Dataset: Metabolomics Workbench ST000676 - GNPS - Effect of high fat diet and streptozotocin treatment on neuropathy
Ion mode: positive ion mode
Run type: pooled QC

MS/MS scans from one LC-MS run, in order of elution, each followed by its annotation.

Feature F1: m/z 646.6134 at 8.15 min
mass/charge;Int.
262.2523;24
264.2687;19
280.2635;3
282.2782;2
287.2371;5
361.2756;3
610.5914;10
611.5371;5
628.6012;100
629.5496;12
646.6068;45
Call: Composition C42H80NO3+; not identified further. Class: Sphingolipids.
Peaks:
  262.2523: C18H32N+
  264.2687: C18H34N+
  287.2371: C20H31O+
  610.5914: C42H76NO+ (loss of 2 H2O)
  628.6012: C42H78NO2+ (loss of H2O)
  646.6068: C42H80NO3+ (precursor)

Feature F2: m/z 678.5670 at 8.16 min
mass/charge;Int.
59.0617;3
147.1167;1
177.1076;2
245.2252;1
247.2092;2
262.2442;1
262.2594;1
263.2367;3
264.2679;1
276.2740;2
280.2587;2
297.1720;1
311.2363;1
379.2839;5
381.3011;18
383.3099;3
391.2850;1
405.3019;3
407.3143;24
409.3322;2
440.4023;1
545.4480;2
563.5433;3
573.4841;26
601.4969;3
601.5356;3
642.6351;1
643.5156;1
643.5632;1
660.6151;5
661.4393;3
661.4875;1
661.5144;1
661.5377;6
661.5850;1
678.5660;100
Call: Likely formula C41H72O6 ([M+NH4]+, ion C41H76NO6+). Class: Glycerolipids.
Peaks:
  245.2252: C18H29+
  263.2367: C18H31O+
  379.2839: C23H39O4+
  381.3011: C23H41O4+
  391.2850: C24H39O4+
  405.3019: C25H41O4+
  407.3143: C25H43O4+
  409.3322: C25H45O4+
  563.5433: C40H69N+•
  573.4841: C37H65O4+
  601.5356: C36H73O6+ (loss of C5H3N)
  661.5377: C41H73O6+ (loss of NH3)
  678.5660: C41H76NO6+ (precursor)

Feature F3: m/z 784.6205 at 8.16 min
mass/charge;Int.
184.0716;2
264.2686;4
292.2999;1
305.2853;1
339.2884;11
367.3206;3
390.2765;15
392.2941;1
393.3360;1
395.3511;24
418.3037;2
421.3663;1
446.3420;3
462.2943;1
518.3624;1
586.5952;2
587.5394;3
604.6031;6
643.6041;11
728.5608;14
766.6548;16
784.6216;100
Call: Composition C45H87NO7P+; not identified further. Class: Glycerophospholipids.
Peaks:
  264.2686: C18H34N+
  339.2884: C21H39O3+
  367.3206: C23H43O3+
  395.3511: C25H47O3+
  421.3663: C27H49O3+
  518.3624: C27H53NO6P+
  586.5952: C40H76NO+
  587.5394: C39H71O3+
  604.6031: C40H78NO2+
  643.6041: C43H79O3+
  728.5608: C41H79NO7P+ (loss of C4H8)
  784.6216: C45H87NO7P+ (precursor)

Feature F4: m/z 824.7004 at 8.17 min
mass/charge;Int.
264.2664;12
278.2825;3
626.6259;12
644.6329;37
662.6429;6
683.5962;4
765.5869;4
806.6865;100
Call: [M+H]+ of HexCer 43:2;O2, C49H93NO8.
Peaks:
  626.6259: C43H80NO+
  644.6329: C43H82NO2+
  662.6429: C43H84NO3+
  806.6865: C49H92NO7+ (loss of H2O)

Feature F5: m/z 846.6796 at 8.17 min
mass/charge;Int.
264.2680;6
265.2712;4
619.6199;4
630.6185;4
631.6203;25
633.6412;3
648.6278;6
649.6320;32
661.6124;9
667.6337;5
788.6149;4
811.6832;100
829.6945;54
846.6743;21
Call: [M+Na]+ of HexCer 43:2;O2, C49H93NO8. This ion alone may not settle the call.
Peaks:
  264.2680: C18H34N+
  631.6203: C46H79+
  846.6743: C49H93NNaO8+ (precursor)

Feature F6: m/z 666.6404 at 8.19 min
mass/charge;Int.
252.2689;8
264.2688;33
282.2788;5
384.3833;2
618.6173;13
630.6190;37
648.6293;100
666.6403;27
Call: [M+H]+ of Cer 42:1;O3, C42H83NO4.
Peaks:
  252.2689: C17H34N+
  264.2688: C18H34N+
  282.2788: C18H36NO+
  618.6173: C41H80NO2+ (loss of CH4O2)
  630.6190: C42H80NO2+ (loss of 2 H2O)
  648.6293: C42H82NO3+ (loss of H2O)
  666.6403: C42H84NO4+ (precursor)

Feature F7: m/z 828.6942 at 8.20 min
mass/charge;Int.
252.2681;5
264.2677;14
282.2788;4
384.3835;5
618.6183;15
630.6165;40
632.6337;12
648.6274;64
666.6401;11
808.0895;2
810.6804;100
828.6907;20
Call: Likely formula C48H93NO9 ([M+H]+, ion C48H94NO9+). Class: Sphingolipids.
Peaks:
  252.2681: C17H34N+
  264.2677: C18H34N+
  384.3835: C24H50NO2+
  618.6183: C41H80NO2+
  630.6165: C42H80NO2+
  632.6337: C42H82NO2+
  648.6274: C42H82NO3+
  666.6401: C42H84NO4+
  810.6804: C48H92NO8+ (loss of H2O)
  828.6907: C48H94NO9+ (precursor)

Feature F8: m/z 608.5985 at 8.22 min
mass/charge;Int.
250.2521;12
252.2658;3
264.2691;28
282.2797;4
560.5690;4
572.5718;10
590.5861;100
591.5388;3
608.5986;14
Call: Likely formula C39H77NO3 ([M+H]+, ion C39H78NO3+). Class: Sphingolipids.
Peaks:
  250.2521: C17H32N+
  264.2691: C18H34N+
  282.2797: C18H36NO+
  572.5718: C39H74NO+ (loss of 2 H2O)
  590.5861: C39H76NO2+ (loss of H2O)
  608.5986: C39H78NO3+ (precursor)

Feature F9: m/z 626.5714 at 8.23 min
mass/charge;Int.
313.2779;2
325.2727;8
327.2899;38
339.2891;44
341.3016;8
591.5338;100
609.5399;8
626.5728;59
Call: Level 3: DG 17:0_18:1 | C38H72O5 | [M+NH4]+.
Peaks:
  325.2727: C20H37O3+
  327.2899: C20H39O3+
  339.2891: C21H39O3+
  591.5338: C38H71O4+ (loss of H2O + NH3)
  626.5728: C38H76NO5+ (precursor)

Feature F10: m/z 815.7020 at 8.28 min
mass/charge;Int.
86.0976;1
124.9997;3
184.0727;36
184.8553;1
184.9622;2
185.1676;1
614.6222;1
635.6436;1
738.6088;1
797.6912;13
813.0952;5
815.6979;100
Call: Level 3: SM 42:1;O2 | C47H95N2O6P | [M+H]+.
Peaks:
  124.9997: C2H6O4P+
  184.0727: C5H15NO4P+
  797.6912: C47H94N2O5P+ (loss of H2O)
  815.6979: C47H96N2O6P+ (precursor)

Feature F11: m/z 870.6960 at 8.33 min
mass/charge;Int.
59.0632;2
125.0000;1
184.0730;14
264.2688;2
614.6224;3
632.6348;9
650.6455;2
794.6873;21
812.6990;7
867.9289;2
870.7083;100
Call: [M+H]+ of PC 42:2, C50H96NO8P (rule-based lipid annotation).
Peaks:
  184.0730: C5H15NO4P+
  264.2688: C18H34N+
  614.6224: C42H80NO+
  632.6348: C42H82NO2+
  650.6455: C42H84NO3+

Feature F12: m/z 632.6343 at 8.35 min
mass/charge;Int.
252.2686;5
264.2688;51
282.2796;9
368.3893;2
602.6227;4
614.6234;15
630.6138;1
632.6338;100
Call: Composition C42H82NO2+; not identified further. Class: Sphingolipids.
Peaks:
  252.2686: C17H34N+
  264.2688: C18H34N+
  282.2796: C18H36NO+
  368.3893: C24H50NO+
  602.6227: C41H80NO+ (loss of CH2O)
  614.6234: C42H80NO+ (loss of H2O)
  632.6338: C42H82NO2+ (precursor)

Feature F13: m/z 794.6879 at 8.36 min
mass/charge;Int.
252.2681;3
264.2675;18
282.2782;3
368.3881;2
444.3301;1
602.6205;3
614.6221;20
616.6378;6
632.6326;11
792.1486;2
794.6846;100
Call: Likely formula C48H93NO8 ([M+H-H2O]+, ion C48H92NO7+). Class: Sphingolipids.
Peaks:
  252.2681: C17H34N+
  264.2675: C18H34N+
  282.2782: C18H36NO+
  368.3881: C24H50NO+
  444.3301: C24H46NO6+
  602.6205: C41H80NO+
  614.6221: C42H80NO+
  616.6378: C42H82NO+
  632.6326: C42H82NO2+
  794.6846: C48H92NO7+ (precursor)

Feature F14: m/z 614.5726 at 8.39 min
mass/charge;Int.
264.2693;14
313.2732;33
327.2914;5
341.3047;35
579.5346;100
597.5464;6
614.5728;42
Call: Head-group and chain ions give diacylglycerol: DG 16:0_18:0, C37H72O5, [M+NH4]+.
Peaks:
  264.2693: C18H34N+
  313.2732: C19H37O3+
  341.3047: C21H41O3+
  579.5346: C37H71O4+ (loss of H2O + NH3)
  597.5464: C37H73O5+ (loss of NH3)
  614.5728: C37H76NO5+ (precursor)

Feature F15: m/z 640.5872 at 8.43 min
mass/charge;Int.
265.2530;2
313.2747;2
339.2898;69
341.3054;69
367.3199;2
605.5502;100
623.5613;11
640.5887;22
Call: Fragments are those of a diacylglycerol. Mass fits DG 18:0_18:1, C39H74O5, as [M+NH4]+.
Peaks:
  339.2898: C21H39O3+
  341.3054: C21H41O3+
  605.5502: C39H73O4+ (loss of H2O + NH3)
  623.5613: C39H75O5+ (loss of NH3)
  640.5887: C39H78NO5+ (precursor)

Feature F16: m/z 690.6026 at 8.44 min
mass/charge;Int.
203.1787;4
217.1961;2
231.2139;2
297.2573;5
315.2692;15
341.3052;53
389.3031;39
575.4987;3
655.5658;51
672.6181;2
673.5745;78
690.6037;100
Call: DG 18:0_22:4, C43H76O5, [M+NH4]+; diacylglycerol by its class-specific fragments.
Peaks:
  203.1787: C15H23+
  297.2573: C22H33+
  315.2692: C22H35O+
  341.3052: C21H41O3+
  389.3031: C25H41O3+
  655.5658: C43H75O4+ (loss of H2O + NH3)
  673.5745: C43H77O5+ (loss of NH3)
  690.6037: C43H80NO5+ (precursor)

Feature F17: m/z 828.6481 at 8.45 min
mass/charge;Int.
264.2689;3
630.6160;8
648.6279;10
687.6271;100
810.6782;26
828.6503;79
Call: Fragments are those of a phosphatidylethanolamine. Mass fits PE 42:2, C47H90NO8P, as [M+H]+. Only the total of carbons and double bonds is known.
Peaks:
  630.6160: C42H80NO2+
  648.6279: C42H82NO3+
  687.6271: C45H83O4+
  828.6503: C47H91NO8P+ (precursor)

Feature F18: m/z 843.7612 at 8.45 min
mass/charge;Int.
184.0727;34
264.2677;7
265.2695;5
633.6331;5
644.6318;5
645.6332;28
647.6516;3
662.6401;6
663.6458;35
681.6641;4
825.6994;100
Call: Not annotated.
